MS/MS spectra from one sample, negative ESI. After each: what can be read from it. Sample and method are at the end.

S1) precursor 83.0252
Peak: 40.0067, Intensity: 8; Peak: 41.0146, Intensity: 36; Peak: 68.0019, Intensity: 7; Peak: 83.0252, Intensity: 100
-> Ion C3H3N2O-, likely [M-H]- of C3H4N2O; structure open. Elutes at 7.3 min. CE 77.
Possible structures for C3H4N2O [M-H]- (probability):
N-cyanoacetamide, CC(=O)NC#N, p=0.43
other, p=0.57
Assigned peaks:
m/z 83.0252 C3H3N2O- (precursor)
m/z 68.0019 C2N2O-•

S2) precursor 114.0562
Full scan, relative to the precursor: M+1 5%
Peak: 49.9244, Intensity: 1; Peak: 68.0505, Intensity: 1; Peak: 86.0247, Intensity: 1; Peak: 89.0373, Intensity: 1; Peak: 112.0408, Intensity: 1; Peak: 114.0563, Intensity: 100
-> Ion formula C5H8NO2-; adduct and structure open. Elutes at 7.3 min. CE 77.
Assigned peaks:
m/z 114.0563 C5H8NO2- (precursor)
m/z 86.0247 C3H4NO2- (loss of C2H4)
m/z 68.0505 C4H6N- (loss of CH2O2)

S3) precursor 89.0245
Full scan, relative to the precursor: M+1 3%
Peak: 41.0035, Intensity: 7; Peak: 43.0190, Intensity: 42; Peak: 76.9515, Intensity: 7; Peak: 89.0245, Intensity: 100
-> Ion formula C3H5O3-; adduct and structure open. Elutes at 7.4 min. CE 77.
Assigned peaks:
m/z 89.0245 C3H5O3- (precursor)
m/z 43.0190 C2H3O- (loss of CH2O2)
m/z 41.0035 C2HO- (loss of CH4O2)

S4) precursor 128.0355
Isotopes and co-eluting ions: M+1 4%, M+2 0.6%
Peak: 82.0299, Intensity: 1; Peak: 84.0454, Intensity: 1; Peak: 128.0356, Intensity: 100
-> Ion formula C5H6NO3-; adduct and structure open. Class: Carboxylic acids and derivatives. Elutes at 7.6 min. CE 77.
Assigned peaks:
m/z 128.0356 C5H6NO3- (precursor)
m/z 84.0454 C4H6NO- (loss of CO2)
m/z 82.0299 C4H4NO- (loss of CH2O2)

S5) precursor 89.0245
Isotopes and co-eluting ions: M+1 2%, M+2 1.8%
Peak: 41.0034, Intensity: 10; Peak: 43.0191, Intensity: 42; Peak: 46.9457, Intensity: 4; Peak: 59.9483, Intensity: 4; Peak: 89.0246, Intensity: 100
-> Ion formula C3H5O3-; adduct and structure open. Elutes at 7.6 min. CE 77.
Assigned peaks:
m/z 89.0246 C3H5O3- (precursor)
m/z 43.0191 C2H3O- (loss of CH2O2)
m/z 41.0034 C2HO- (loss of CH4O2)

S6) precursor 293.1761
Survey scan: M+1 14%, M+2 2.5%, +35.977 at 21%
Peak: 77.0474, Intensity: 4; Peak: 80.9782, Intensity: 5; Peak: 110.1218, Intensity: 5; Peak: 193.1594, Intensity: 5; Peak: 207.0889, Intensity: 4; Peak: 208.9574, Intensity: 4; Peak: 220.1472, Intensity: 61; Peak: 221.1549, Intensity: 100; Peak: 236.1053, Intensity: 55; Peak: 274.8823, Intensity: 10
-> The ion is best explained as C17H25O4-. Elutes at 7.7 min. CE 77.
Assigned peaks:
m/z 236.1053 C13H16O4-•
m/z 221.1549 C14H21O2- (loss of C3H4O2)
m/z 220.1472 C14H20O2-•
m/z 193.1594 C13H21O-

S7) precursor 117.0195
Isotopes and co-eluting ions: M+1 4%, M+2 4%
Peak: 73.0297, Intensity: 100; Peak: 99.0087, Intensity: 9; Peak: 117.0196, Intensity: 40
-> Ion C4H5O4-, likely [M-H]- of C4H6O4; structure open. Elutes at 7.7 min. CE 77.
Possible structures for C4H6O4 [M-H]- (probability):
Succinic acid, O=C(O)CCC(=O)O, p=0.36
other, p=0.64
Assigned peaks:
m/z 117.0196 C4H5O4- (precursor)
m/z 99.0087 C4H3O3- (loss of H2O)
m/z 73.0297 C3H5O2- (loss of CO2)

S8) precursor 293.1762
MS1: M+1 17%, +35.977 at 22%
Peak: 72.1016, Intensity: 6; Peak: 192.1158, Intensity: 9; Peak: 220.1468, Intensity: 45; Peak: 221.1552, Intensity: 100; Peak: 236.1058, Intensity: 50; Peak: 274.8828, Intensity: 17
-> Level 4: C17H25O4-. Elutes at 7.7 min. CE 77.
Assigned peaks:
m/z 236.1058 C13H16O4-•
m/z 221.1552 C14H21O2- (loss of C3H4O2)
m/z 220.1468 C14H20O2-•

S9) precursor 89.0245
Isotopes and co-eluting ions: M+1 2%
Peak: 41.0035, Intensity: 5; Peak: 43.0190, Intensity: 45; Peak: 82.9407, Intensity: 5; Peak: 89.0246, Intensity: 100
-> Ion formula C3H5O3-; adduct and structure open. Elutes at 7.7 min. CE 77.
Assigned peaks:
m/z 89.0246 C3H5O3- (precursor)
m/z 43.0190 C2H3O- (loss of CH2O2)
m/z 41.0035 C2HO- (loss of CH4O2)

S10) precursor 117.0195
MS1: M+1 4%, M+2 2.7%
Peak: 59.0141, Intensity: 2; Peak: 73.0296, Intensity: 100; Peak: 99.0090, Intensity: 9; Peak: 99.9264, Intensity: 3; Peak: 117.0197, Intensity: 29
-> Ion C4H5O4-, likely [M-H]- of C4H6O4; structure open. Elutes at 7.8 min. CE 77.
Possible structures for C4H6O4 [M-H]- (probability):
Succinic acid, O=C(O)CCC(=O)O, p=0.36
other, p=0.64
Assigned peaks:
m/z 117.0197 C4H5O4- (precursor)
m/z 99.0090 C4H3O3- (loss of H2O)
m/z 73.0296 C3H5O2- (loss of CO2)

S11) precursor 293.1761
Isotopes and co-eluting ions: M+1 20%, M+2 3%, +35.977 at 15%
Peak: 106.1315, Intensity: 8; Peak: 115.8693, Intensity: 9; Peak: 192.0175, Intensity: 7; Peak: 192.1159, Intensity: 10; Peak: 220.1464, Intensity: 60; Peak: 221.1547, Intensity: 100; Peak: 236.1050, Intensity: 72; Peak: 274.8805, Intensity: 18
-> Precursor ion composition C17H25O4-; no structure assigned. Elutes at 7.8 min. CE 77.
Assigned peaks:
m/z 236.1050 C13H16O4-•
m/z 221.1547 C14H21O2- (loss of C3H4O2)
m/z 220.1464 C14H20O2-•

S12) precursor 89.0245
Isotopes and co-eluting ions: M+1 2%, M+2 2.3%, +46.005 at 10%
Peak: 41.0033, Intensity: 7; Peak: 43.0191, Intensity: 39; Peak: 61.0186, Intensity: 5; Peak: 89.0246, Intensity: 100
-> Ion formula C3H5O3-; adduct and structure open. Elutes at 7.8 min. CE 77.
Assigned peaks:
m/z 89.0246 C3H5O3- (precursor)
m/z 43.0191 C2H3O- (loss of CH2O2)
m/z 41.0033 C2HO- (loss of CH4O2)

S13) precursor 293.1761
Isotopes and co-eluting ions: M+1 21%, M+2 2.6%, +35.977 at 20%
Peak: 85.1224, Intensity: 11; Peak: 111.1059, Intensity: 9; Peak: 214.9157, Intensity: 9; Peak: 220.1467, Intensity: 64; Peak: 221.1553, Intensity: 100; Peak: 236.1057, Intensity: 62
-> The ion is best explained as C17H25O4-. Elutes at 7.9 min. CE 77.
Assigned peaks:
m/z 236.1057 C13H16O4-•
m/z 221.1553 C14H21O2- (loss of C3H4O2)
m/z 220.1467 C14H20O2-•

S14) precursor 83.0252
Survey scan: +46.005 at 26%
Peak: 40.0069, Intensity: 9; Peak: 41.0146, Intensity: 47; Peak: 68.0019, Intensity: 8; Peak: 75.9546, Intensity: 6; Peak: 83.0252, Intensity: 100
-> Ion C3H3N2O-, likely [M-H]- of C3H4N2O; structure open. Elutes at 7.9 min. CE 77.
Possible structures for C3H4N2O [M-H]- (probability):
N-cyanoacetamide, CC(=O)NC#N, p=0.43
other, p=0.57
Assigned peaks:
m/z 83.0252 C3H3N2O- (precursor)
m/z 68.0019 C2N2O-•

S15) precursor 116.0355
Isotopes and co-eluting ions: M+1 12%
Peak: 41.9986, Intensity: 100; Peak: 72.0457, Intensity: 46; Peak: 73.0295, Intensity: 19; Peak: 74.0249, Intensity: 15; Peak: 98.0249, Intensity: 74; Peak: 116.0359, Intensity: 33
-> Ion formula C4H6NO3-; adduct and structure open. Elutes at 8.0 min. CE 77.
Assigned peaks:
m/z 116.0359 C4H6NO3- (precursor)
m/z 98.0249 C4H4NO2- (loss of H2O)
m/z 74.0249 C2H4NO2- (loss of C2H2O)
m/z 73.0295 C3H5O2- (loss of HNCO)
m/z 72.0457 C3H6NO- (loss of CO2)
m/z 41.9986 CNO- (loss of C3H6O2)

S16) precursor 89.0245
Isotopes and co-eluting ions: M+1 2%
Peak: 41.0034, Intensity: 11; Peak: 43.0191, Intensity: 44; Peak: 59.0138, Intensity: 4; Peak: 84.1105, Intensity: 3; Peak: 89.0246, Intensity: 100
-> Ion formula C3H5O3-; adduct and structure open. Elutes at 8.0 min. CE 77.
Assigned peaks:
m/z 89.0246 C3H5O3- (precursor)
m/z 59.0138 C2H3O2- (loss of CH2O)
m/z 43.0191 C2H3O- (loss of CH2O2)
m/z 41.0034 C2HO- (loss of CH4O2)

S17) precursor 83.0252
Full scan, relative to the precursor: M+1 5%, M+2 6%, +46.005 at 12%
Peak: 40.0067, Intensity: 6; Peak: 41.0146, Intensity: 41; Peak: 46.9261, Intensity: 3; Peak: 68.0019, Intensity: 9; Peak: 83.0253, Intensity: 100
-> Ion C3H3N2O-, likely [M-H]- of C3H4N2O; structure open. Elutes at 8.0 min. CE 77.
Possible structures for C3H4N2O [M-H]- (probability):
N-cyanoacetamide, CC(=O)NC#N, p=0.43
other, p=0.57
Assigned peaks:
m/z 83.0253 C3H3N2O- (precursor)
m/z 68.0019 C2N2O-•

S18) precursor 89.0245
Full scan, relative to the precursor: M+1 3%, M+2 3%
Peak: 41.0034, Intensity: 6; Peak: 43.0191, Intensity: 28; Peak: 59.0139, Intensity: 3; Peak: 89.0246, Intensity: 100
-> Ion formula C3H5O3-; adduct and structure open. Elutes at 8.0 min. CE 77.
Assigned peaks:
m/z 89.0246 C3H5O3- (precursor)
m/z 59.0139 C2H3O2- (loss of CH2O)
m/z 43.0191 C2H3O- (loss of CH2O2)
m/z 41.0034 C2HO- (loss of CH4O2)

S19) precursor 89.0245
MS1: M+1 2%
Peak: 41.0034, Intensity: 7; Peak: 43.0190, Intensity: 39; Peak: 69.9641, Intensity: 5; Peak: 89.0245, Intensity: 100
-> Ion formula C3H5O3-; adduct and structure open. Elutes at 8.1 min. CE 77.
Assigned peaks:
m/z 89.0245 C3H5O3- (precursor)
m/z 43.0190 C2H3O- (loss of CH2O2)
m/z 41.0034 C2HO- (loss of CH4O2)

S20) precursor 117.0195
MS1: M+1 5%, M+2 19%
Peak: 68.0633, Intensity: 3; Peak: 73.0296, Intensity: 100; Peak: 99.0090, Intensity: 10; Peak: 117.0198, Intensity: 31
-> Ion C4H5O4-, likely [M-H]- of C4H6O4; structure open. Elutes at 8.2 min. CE 77.
Possible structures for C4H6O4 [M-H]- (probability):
Succinic acid, O=C(O)CCC(=O)O, p=0.46
Methylmalonic acid, CC(C(=O)O)C(=O)O, p=0.06
other, p=0.48
Assigned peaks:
m/z 117.0198 C4H5O4- (precursor)
m/z 99.0090 C4H3O3- (loss of H2O)
m/z 73.0296 C3H5O2- (loss of CO2)

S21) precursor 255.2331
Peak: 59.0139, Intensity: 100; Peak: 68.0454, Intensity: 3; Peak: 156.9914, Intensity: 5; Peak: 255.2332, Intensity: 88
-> Ion formula C16H31O2-; adduct and structure open. Elutes at 8.2 min. CE 77.
Possible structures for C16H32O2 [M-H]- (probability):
tetradecan-2-yl acetate, CCCCCCCCCCCCC(C)OC(C)=O, p=0.14
Tetradecyl acetate, CCCCCCCCCCCCCCOC(C)=O, p=0.06
tetradecan-7-yl acetate, CCCCCCCC(CCCCCC)OC(C)=O, p=0.06
tetradecan-6-yl acetate, CCCCCCCCC(CCCCC)OC(C)=O, p=0.06
other, p=0.68
Assigned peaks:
m/z 255.2332 C16H31O2- (precursor)
m/z 59.0139 C2H3O2-

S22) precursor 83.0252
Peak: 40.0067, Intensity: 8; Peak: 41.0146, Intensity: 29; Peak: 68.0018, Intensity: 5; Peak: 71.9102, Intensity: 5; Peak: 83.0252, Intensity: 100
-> Ion C3H3N2O-, likely [M-H]- of C3H4N2O; structure open. Elutes at 8.2 min. CE 77.
Possible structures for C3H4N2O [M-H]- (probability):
N-cyanoacetamide, CC(=O)NC#N, p=0.43
other, p=0.57
Assigned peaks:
m/z 83.0252 C3H3N2O- (precursor)
m/z 68.0018 C2N2O-•

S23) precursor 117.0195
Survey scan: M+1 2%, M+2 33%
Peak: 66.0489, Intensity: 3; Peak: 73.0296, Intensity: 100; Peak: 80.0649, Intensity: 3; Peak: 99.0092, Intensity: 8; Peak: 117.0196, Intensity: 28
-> Ion C4H5O4-, likely [M-H]- of C4H6O4; structure open. Elutes at 8.2 min. CE 77.
Possible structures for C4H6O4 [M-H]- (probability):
Succinic acid, O=C(O)CCC(=O)O, p=0.22
CC(O)C(=O)C(=O)O, p=0.03
other, p=0.75
Assigned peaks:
m/z 117.0196 C4H5O4- (precursor)
m/z 99.0092 C4H3O3- (loss of H2O)
m/z 73.0296 C3H5O2- (loss of CO2)

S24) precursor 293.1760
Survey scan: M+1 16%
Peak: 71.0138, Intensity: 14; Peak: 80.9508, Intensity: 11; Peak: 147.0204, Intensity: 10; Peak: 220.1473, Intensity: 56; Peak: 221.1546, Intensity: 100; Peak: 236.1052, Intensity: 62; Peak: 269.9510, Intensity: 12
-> Formula C15H22O2 ([M+CH3COO]-), rings plus double bonds: 5. No structure assigned. Elutes at 8.2 min. CE 77.
Assigned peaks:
m/z 236.1052 C13H16O4-•
m/z 221.1546 C14H21O2- (loss of C3H4O2)
m/z 220.1473 C14H20O2-•
m/z 71.0138 C3H3O2-

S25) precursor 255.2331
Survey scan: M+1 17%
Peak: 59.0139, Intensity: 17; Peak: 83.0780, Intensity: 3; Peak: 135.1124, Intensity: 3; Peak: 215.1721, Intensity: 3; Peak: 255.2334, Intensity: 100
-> Ion formula C16H31O2-; adduct and structure open. Elutes at 8.3 min. CE 77.
Possible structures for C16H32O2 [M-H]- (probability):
tetradecan-2-yl acetate, CCCCCCCCCCCCC(C)OC(C)=O, p=0.14
Tetradecyl acetate, CCCCCCCCCCCCCCOC(C)=O, p=0.06
tetradecan-6-yl acetate, CCCCCCCCC(CCCCC)OC(C)=O, p=0.05
tetradecan-7-yl acetate, CCCCCCCC(CCCCCC)OC(C)=O, p=0.05
other, p=0.70
Assigned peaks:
m/z 255.2334 C16H31O2- (precursor)
m/z 59.0139 C2H3O2-

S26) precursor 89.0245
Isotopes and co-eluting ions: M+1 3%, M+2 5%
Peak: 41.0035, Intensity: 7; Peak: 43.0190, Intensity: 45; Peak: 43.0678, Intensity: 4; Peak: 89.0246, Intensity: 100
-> Ion formula C3H5O3-; adduct and structure open. Elutes at 8.3 min. CE 77.
Assigned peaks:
m/z 89.0246 C3H5O3- (precursor)
m/z 43.0190 C2H3O- (loss of CH2O2)
m/z 41.0035 C2HO- (loss of CH4O2)

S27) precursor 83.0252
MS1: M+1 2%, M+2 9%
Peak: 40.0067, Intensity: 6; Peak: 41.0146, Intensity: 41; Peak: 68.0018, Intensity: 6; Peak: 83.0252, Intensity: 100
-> Ion C3H3N2O-, likely [M-H]- of C3H4N2O; structure open. Elutes at 8.3 min. CE 77.
Possible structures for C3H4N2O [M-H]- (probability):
N-cyanoacetamide, CC(=O)NC#N, p=0.43
other, p=0.57
Assigned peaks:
m/z 83.0252 C3H3N2O- (precursor)
m/z 68.0018 C2N2O-•

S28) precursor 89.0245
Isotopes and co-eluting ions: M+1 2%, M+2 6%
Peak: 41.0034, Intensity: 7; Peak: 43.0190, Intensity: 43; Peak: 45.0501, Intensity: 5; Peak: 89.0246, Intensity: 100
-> Ion formula C3H5O3-; adduct and structure open. Elutes at 8.3 min. CE 77.
Assigned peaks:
m/z 89.0246 C3H5O3- (precursor)
m/z 43.0190 C2H3O- (loss of CH2O2)
m/z 41.0034 C2HO- (loss of CH4O2)

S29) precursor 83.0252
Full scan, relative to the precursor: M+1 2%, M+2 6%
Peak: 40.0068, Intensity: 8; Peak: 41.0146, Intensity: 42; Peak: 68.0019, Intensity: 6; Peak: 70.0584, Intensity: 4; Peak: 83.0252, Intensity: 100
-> Ion C3H3N2O-, likely [M-H]- of C3H4N2O; structure open. Elutes at 8.4 min. CE 77.
Possible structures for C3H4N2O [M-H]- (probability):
N-cyanoacetamide, CC(=O)NC#N, p=0.43
other, p=0.57
Assigned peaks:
m/z 83.0252 C3H3N2O- (precursor)
m/z 68.0019 C2N2O-•

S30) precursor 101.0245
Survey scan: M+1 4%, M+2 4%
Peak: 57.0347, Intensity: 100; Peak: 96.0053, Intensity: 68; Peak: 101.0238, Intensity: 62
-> Ion C4H5O3-, likely [M-H]- of C4H6O3; structure open. Elutes at 8.4 min. CE 77.
Possible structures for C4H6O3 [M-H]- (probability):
Acetoacetic acid, CC(=O)CC(=O)O, p=0.16
Succinic acid semialdehyde, O=CCCC(=O)O, p=0.12
3-hydroxy-2-methylprop-2-enoic acid, CC(=CO)C(=O)O, p=0.08
2-hydroxy-2-butenoic acid, CC=C(O)C(=O)O, p=0.04
other, p=0.60
Assigned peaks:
m/z 101.0238 C4H5O3- (precursor)
m/z 57.0347 C3H5O- (loss of CO2)

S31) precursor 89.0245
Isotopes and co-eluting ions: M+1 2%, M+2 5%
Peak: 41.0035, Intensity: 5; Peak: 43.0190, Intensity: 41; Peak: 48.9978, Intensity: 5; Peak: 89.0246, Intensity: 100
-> Ion formula C3H5O3-; adduct and structure open. Elutes at 8.4 min. CE 77.
Assigned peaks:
m/z 89.0246 C3H5O3- (precursor)
m/z 43.0190 C2H3O- (loss of CH2O2)
m/z 41.0035 C2HO- (loss of CH4O2)

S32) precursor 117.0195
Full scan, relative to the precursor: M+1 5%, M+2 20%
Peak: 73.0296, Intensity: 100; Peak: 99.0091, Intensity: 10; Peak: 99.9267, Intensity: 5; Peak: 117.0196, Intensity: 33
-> Ion C4H5O4-, likely [M-H]- of C4H6O4; structure open. Elutes at 8.4 min. CE 77.
Possible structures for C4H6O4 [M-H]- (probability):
Succinic acid, O=C(O)CCC(=O)O, p=0.37
other, p=0.63
Assigned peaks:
m/z 117.0196 C4H5O4- (precursor)
m/z 99.0091 C4H3O3- (loss of H2O)
m/z 73.0296 C3H5O2- (loss of CO2)

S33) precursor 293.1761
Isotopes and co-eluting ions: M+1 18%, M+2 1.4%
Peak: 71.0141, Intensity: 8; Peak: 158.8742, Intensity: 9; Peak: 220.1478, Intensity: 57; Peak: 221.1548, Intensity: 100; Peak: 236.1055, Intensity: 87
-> Ion formula C17H25O4-; adduct and structure open. Elutes at 8.4 min. CE 77.
Assigned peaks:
m/z 236.1055 C13H16O4-•
m/z 221.1548 C14H21O2- (loss of C3H4O2)
m/z 220.1478 C14H20O2-•
m/z 71.0141 C3H3O2-

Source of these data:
Mass spectrometer: Thermo Orbitrap Exploris 240
Preparation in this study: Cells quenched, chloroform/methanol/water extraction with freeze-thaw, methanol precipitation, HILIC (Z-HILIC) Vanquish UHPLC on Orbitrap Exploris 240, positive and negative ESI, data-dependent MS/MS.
Run type: pooled QC
Sample: material: Bacterial cells
Data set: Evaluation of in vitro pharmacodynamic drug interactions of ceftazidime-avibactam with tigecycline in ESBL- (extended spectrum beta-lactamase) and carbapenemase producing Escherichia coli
